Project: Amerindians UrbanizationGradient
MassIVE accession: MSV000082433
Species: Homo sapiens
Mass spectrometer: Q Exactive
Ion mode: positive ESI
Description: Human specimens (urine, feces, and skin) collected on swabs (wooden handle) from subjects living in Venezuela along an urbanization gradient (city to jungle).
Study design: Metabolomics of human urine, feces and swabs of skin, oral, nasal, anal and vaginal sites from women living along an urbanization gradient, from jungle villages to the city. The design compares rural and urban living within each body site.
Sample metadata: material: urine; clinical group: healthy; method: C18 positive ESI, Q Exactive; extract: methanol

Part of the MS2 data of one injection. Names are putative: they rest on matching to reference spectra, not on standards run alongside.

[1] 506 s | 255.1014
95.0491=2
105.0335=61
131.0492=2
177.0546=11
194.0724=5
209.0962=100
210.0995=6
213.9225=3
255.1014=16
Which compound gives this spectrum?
[M+H]+, C16H14O3, CC(C(=O)O)c1cccc(C(=O)c2ccccc2)c1, Ketoprofen [level 2]. (Benzene and substituted derivatives).
Annotated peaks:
- 105.0335 = C7H5O+ benzoyl
- 131.0492 = C9H7O+
- 177.0546 = C10H9O3+ (piece *C(=O)c1cccc(C(C)C(=O)O)c1)
- 209.0962 = C15H13O+ (CH2O2 lost)
- 255.1014 = C16H15O3+ precursor

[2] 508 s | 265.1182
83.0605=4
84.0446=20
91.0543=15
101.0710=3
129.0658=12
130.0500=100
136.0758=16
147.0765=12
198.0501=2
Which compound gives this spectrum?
[M+H]+, C13H16N2O4, NC(=O)CCC(NC(=O)Cc1ccccc1)C(=O)O, Phenylacetylglutamine [level 2]. Compound class: Carboxylic acids and derivatives.
Annotated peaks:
- 83.0605 = C4H7N2+
- 84.0446 = C4H6NO+
- 91.0543 = C7H7+ benzyl/tropylium
- 101.0710 = C4H9N2O+
- 129.0658 = C5H9N2O2+
- 130.0500 = C5H8NO3+ (piece *C(CCC(N)=O)C(=O)O)
- 136.0758 = C8H10NO+ (piece *NC(=O)Cc1ccccc1)
- 147.0765 = C5H11N2O3+ (piece *NC(CCC(N)=O)C(=O)O)

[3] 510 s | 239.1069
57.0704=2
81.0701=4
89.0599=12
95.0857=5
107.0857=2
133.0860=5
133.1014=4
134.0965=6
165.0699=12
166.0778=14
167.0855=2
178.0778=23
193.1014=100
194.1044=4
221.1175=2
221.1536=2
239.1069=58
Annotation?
C16H15O2+; most likely C16H14O2 as [M+H]+. No structure assigned. Estimated probability 0.77.
Candidates, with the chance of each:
- Cicloprofen, CC(C(=O)O)c1ccc2c(c1)Cc1ccccc1-2 as [M+H]+ (13%)
- 2-[4-[hydroxy(phenyl)methyl]phenyl]propanoic acid, CC(C(=O)O)c1ccc(C(O)c2ccccc2)cc1 as [M+H-H2O]+ (5%)
- other (82%)
Annotated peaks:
- 81.0701 = C6H9+
- 165.0699 = C13H9+ (C3H6O2 lost)
- 166.0778 = C13H10+•
- 178.0778 = C14H10+•
- 193.1014 = C15H13+ (CH2O2 lost)
- 239.1069 = C16H15O2+ precursor

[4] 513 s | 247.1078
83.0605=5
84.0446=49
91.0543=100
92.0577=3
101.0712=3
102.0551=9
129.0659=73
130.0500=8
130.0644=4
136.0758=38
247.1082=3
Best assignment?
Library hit: Antineoplaston A10; C13H14N2O3; [M+H]+; O=C1CCC(NC(=O)Cc2ccccc2)C(=O)N1. Class: Organic acids and derivatives / Carboxylic acids and derivatives.
Annotated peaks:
- 83.0605 = C4H7N2+
- 84.0446 = C4H6NO+
- 91.0543 = C7H7+ benzyl/tropylium
- 101.0712 = C4H9N2O+
- 129.0659 = C5H9N2O2+ (piece *NC1CCC(=O)NC1=O)
- 136.0758 = C8H10NO+ (piece *NC(=O)Cc1ccccc1)
- 247.1082 = C13H15N2O3+ precursor

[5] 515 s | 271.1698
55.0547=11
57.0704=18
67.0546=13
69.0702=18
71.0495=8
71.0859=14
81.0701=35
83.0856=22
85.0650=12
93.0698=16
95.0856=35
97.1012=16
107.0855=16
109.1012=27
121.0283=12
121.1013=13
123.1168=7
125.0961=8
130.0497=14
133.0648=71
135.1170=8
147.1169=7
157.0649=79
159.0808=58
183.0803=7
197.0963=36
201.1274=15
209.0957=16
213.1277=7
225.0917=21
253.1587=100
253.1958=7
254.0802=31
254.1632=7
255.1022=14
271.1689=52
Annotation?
[M+H]+ of C18H22O2. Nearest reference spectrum Estrone, C1CC2C3CCc4cc(O)ccc4C3CCC2(C)C1=O; the fit is partial, so an isomer is as likely.
Annotated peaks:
- 71.0495 = C4H7O+
- 81.0701 = C6H9+
- 85.0650 = C5H9O+
- 93.0698 = C7H9+
- 95.0856 = C7H11+
- 107.0855 = C8H11+
- 109.1012 = C8H13+
- 133.0648 = C9H9O+
- 157.0649 = C11H9O+
- 159.0808 = C11H11O+
- 183.0803 = C13H11O+ (C5H12O lost)
- 197.0963 = C14H13O+ (C4H10O lost)
- 201.1274 = C14H17O+ (C4H6O lost)
- 213.1277 = C15H17O+ (C3H6O lost)
- 253.1587 = C18H21O+ (H2O lost)
- 271.1689 = C18H23O2+ precursor

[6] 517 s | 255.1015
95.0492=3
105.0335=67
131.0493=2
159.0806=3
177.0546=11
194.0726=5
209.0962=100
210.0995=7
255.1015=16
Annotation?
Putatively Ketoprofen (C16H14O3, [M+H]+): CC(C(=O)O)c1cccc(C(=O)c2ccccc2)c1. Class: Benzenoids > Benzene and substituted derivatives.
Annotated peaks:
- 105.0335 = C7H5O+ benzoyl
- 131.0493 = C9H7O+
- 177.0546 = C10H9O3+ (piece *C(=O)c1cccc(C(C)C(=O)O)c1)
- 209.0962 = C15H13O+ (CH2O2 lost)
- 255.1015 = C16H15O3+ precursor

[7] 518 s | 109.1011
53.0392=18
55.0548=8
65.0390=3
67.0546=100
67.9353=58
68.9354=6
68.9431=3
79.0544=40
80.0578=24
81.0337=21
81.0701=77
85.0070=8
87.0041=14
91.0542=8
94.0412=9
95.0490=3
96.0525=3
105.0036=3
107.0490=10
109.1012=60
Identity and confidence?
Composition C8H13+; not identified further. Possibly formed in the source. Estimated probability 0.98.
Annotated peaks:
- 53.0392 = C4H5+ (C4H8 lost)
- 55.0548 = C4H7+ (C4H6 lost)
- 67.0546 = C5H7+ (C3H6 lost)
- 79.0544 = C6H7+ (C2H6 lost)
- 81.0701 = C6H9+ (C2H4 lost)
- 109.1012 = C8H13+ precursor

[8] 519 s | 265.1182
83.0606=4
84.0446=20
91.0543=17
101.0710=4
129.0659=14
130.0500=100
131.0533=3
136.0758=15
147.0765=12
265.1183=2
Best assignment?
[M+H]+, C13H16N2O4, NC(=O)CCC(NC(=O)Cc1ccccc1)C(=O)O, Phenylacetylglutamine [level 2].
Annotated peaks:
- 83.0606 = C4H7N2+
- 84.0446 = C4H6NO+
- 91.0543 = C7H7+ benzyl/tropylium
- 101.0710 = C4H9N2O+
- 129.0659 = C5H9N2O2+
- 130.0500 = C5H8NO3+ (piece *C(CCC(N)=O)C(=O)O)
- 136.0758 = C8H10NO+ (piece *NC(=O)Cc1ccccc1)
- 147.0765 = C5H11N2O3+ (piece *NC(CCC(N)=O)C(=O)O)
- 265.1183 = C13H17N2O4+ precursor

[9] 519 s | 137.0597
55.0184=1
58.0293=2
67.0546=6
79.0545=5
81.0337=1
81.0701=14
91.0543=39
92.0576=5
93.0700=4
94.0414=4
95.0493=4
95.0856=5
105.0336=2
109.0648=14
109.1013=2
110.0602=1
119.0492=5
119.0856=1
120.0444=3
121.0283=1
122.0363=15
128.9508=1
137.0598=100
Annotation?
Composition C8H9O2+; not identified further. Estimated probability 1.00.
Annotated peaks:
- 67.0546 = C5H7+ (C3H2O2 lost)
- 79.0545 = C6H7+ (C2H2O2 lost)
- 81.0701 = C6H9+ (C2O2 lost)
- 91.0543 = C7H7+ (CH2O2 lost)
- 93.0700 = C7H9+ (CO2 lost)
- 94.0414 = C6H6O+•
- 95.0493 = C6H7O+ (C2H2O lost)
- 105.0336 = C7H5O+ (CH4O lost)
- 109.0648 = C7H9O+ (CO lost)
- 119.0492 = C8H7O+ (H2O lost)
- 122.0363 = C7H6O2+•
- 137.0598 = C8H9O2+ precursor

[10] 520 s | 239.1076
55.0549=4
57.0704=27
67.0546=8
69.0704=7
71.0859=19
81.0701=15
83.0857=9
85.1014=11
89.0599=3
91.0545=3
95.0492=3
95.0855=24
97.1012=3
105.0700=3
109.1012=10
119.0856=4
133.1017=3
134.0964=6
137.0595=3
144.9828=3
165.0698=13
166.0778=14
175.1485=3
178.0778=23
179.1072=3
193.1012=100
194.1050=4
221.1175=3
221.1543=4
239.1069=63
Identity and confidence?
Composition C16H15O2+; not identified further. Estimated probability 0.92.
Annotated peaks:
- 55.0549 = C4H7+
- 57.0704 = C4H9+
- 67.0546 = C5H7+
- 69.0704 = C5H9+
- 81.0701 = C6H9+
- 165.0698 = C13H9+ (C3H6O2 lost)
- 166.0778 = C13H10+•
- 178.0778 = C14H10+•
- 193.1012 = C15H13+ (CH2O2 lost)
- 239.1069 = C16H15O2+ precursor

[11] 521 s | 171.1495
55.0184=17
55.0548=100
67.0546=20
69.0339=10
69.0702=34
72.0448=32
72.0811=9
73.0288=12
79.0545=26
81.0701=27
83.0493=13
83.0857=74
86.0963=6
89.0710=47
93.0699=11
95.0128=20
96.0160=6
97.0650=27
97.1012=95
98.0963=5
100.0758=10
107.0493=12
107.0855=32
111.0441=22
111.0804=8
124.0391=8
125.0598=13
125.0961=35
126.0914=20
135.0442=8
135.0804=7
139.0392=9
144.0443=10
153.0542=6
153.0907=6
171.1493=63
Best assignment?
Composition C9H19N2O+; not identified further. Estimated probability 0.99.
Annotated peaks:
- 55.0184 = C3H3O+
- 55.0548 = C4H7+
- 67.0546 = C5H7+
- 69.0339 = C4H5O+
- 69.0702 = C5H9+
- 72.0448 = C3H6NO+ (C6H13N lost)
- 72.0811 = C4H10N+ (C5H9NO lost)
- 79.0545 = C6H7+ (C3H12N2O lost)
- 81.0701 = C6H9+ (C3H10N2O lost)
- 83.0493 = C5H7O+ (C4H12N2 lost)
- 83.0857 = C6H11+ (C3H8N2O lost)
- 86.0963 = C5H12N+ (C4H7NO lost)
- 89.0710 = C3H9N2O+ (C6H10 lost)
- 93.0699 = C7H9+ (C2H10N2O lost)
- 97.0650 = C6H9O+ (C3H10N2 lost)
- 97.1012 = C7H13+ (C2H6N2O lost)
- 98.0963 = C6H12N+ (C3H7NO lost)
- 100.0758 = C5H10NO+ (C4H9N lost)
- 107.0855 = C8H11+ (CH8N2O lost)
- 111.0804 = C7H11O+ (C2H8N2 lost)
- 125.0961 = C8H13O+ (CH6N2 lost)
- 126.0914 = C7H12NO+ (C2H7N lost)
- 171.1493 = C9H19N2O+ precursor

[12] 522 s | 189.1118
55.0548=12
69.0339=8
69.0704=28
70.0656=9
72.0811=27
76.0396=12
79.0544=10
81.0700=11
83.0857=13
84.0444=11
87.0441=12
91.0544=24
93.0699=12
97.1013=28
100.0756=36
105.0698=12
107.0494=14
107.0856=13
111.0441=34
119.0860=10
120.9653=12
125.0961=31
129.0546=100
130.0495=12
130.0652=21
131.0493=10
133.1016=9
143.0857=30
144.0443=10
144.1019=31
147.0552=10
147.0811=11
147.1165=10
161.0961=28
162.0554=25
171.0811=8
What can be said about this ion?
C9H17O4+; most likely C9H16O4 as [M+H]+. No structure assigned. Estimated probability 0.96.
Annotated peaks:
- 55.0548 = C4H7+
- 69.0339 = C4H5O+
- 69.0704 = C5H9+
- 79.0544 = C6H7+
- 81.0700 = C6H9+
- 83.0857 = C6H11+
- 87.0441 = C4H7O2+
- 91.0544 = C7H7+ (C2H10O4 lost)
- 93.0699 = C7H9+ (C2H8O4 lost)
- 97.1013 = C7H13+ (C2H4O4 lost)
- 105.0698 = C8H9+ (CH8O4 lost)
- 107.0494 = C7H7O+ (C2H10O3 lost)
- 107.0856 = C8H11+ (CH6O4 lost)
- 111.0441 = C6H7O2+ (C3H10O2 lost)
- 125.0961 = C8H13O+ (CH2O2 + H2O lost)
- 129.0546 = C6H9O3+ (C3H8O lost)
